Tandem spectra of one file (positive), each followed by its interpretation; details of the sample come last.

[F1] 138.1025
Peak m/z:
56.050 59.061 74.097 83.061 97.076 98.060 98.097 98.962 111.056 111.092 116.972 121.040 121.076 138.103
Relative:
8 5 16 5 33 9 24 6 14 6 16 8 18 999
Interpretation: Ion formula probably C7H12N3+. (p = 0.82). RT = 8.2 min.
Fragment ions: 138.103 precursor | 121.076 C7H9N2+ | 111.092 C6H11N2+ | 98.097 C6H12N+ | 97.076 C5H9N2+ | 83.061 C4H7N2+ | 59.061 C2H7N2+ | 56.050 C3H6N+

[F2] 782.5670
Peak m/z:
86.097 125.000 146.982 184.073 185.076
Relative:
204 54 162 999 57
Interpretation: Composition C42H82NNaO8P+; not identified further. (p = 0.95). RT = 8.3 min.
Fragment ions: 146.982 C2H5NaO4P+ | 86.097 C5H12N+

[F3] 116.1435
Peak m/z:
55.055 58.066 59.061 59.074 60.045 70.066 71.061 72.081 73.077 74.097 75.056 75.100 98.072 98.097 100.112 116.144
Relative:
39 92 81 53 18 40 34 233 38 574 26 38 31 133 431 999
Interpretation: Composition C7H18N+; not identified further. (p = 0.98). RT = 8.2 min.
Chance of each structure for C7H17N [M+H]+: 6% Tuaminoheptane, CCCCCC(C)N | 4% CCCN(CC)CC | 90% not listed
Fragment ions: 116.144 precursor | 100.112 C6H14N+ | 74.097 C4H12N+ | 72.081 C4H10N+ | 58.066 C3H8N+ | 55.055 C4H7+

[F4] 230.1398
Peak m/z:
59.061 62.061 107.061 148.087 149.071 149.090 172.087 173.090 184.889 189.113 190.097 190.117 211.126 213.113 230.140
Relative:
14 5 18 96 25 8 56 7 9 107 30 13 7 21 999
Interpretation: Composition C12H16N5+; not identified further. (p = 0.94). RT = 8.2 min.
Fragment ions: 230.140 precursor | 213.113 C12H13N4+ | 189.113 C10H13N4+ | 172.087 C10H10N3+ | 149.071 C6H7N5+• | 148.087 C8H10N3+ | 107.061 C6H7N2+ | 59.061 C2H7N2+

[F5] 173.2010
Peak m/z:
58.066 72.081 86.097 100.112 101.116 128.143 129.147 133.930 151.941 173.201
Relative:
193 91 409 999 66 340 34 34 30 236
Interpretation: C10H25N2+; most likely C10H24N2 as [M+H]+. No structure assigned. Class: Organonitrogen compounds. (p = 0.99). RT = 8.3 min.
Chance of each structure for C10H24N2 [M+H]+: 11% 1-N,1-N,3-N-triethylbutane-1,3-diamine, CCNC(C)CCN(CC)CC | 89% not listed
Fragment ions: 173.201 precursor | 128.143 C8H18N+ | 100.112 C6H14N+ | 86.097 C5H12N+ | 72.081 C4H10N+ | 58.066 C3H8N+

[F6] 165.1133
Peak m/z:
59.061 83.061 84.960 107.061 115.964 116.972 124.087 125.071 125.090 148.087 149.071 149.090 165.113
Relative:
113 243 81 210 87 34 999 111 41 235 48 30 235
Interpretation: Composition C8H13N4+; not identified further. (p = 1.00). RT = 8.3 min.
Fragment ions: 165.113 precursor | 148.087 C8H10N3+ | 124.087 C6H10N3+ | 107.061 C6H7N2+ | 83.061 C4H7N2+ | 59.061 C2H7N2+

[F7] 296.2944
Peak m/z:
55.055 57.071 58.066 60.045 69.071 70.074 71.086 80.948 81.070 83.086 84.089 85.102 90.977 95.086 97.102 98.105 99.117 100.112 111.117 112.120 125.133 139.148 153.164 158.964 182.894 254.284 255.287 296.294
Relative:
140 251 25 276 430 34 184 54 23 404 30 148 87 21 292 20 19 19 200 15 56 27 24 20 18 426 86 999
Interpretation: Composition C19H38NO+; not identified further. (p = 1.00). RT = 8.3 min.
Fragment ions: 296.294 precursor | 254.284 C17H36N+ | 153.164 C11H21+ | 139.148 C10H19+ | 125.133 C9H17+ | 111.117 C8H15+ | 100.112 C6H14N+ | 99.117 C7H15+ | 97.102 C7H13+ | 95.086 C7H11+ | 85.102 C6H13+ | 83.086 C6H11+ | 81.070 C6H9+ | 71.086 C5H11+ | 69.071 C5H9+ | 60.045 C2H6NO+ | 58.066 C3H8N+ | 57.071 C4H9+ | 55.055 C4H7+

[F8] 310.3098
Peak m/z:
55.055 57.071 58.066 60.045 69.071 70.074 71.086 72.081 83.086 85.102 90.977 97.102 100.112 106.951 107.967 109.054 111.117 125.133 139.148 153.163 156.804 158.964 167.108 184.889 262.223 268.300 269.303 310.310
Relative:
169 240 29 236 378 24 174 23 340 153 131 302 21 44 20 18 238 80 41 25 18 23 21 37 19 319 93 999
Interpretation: Composition C20H40NO+; not identified further. (p = 1.00). RT = 8.3 min.
Chance of each structure for C20H39NO [M+H]+: 30% N-[(Z)-octadec-9-enyl]acetamide, CCCCCCCCC=CCCCCCCCCNC(C)=O | 70% not listed
Fragment ions: 310.310 precursor | 268.300 C18H38N+ | 153.163 C11H21+ | 139.148 C10H19+ | 125.133 C9H17+ | 111.117 C8H15+ | 100.112 C6H14N+ | 97.102 C7H13+ | 85.102 C6H13+ | 83.086 C6H11+ | 72.081 C4H10N+ | 71.086 C5H11+ | 69.071 C5H9+ | 60.045 C2H6NO+ | 58.066 C3H8N+ | 57.071 C4H9+ | 55.055 C4H7+

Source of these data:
Acquired on: Q Exactive
Study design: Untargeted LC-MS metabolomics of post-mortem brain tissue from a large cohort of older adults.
Run type: blank
Title: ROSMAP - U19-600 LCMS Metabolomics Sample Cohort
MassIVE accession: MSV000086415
